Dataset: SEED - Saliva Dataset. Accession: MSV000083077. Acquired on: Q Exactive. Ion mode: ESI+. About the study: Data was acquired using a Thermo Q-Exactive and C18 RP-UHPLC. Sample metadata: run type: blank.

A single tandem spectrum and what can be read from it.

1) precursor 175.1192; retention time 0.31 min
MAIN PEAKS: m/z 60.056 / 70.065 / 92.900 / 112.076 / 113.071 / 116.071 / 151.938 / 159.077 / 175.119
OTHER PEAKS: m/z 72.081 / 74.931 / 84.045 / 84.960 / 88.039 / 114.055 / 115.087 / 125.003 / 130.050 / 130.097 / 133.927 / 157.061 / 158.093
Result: Ion C6H15N4O2+, likely [M+H]+ of C6H14N4O2; structure open. Confidence 0.96.
Ranked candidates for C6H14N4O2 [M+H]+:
  0.19 Arginine, NC(N)=NCCCC(N)C(=O)O
  0.81 other
Fragment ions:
  m/z 175.119 C6H15N4O2+ (precursor)
  m/z 158.093 C6H12N3O2+
  m/z 130.097 C5H12N3O+
  m/z 116.071 C5H10NO2+
  m/z 115.087 C5H11N2O+
  m/z 114.055 C5H8NO2+
  m/z 113.071 C5H9N2O+
  m/z 88.039 C3H6NO2+
  m/z 84.045 C4H6NO+
  m/z 72.081 C4H10N+
  m/z 70.065 C4H8N+
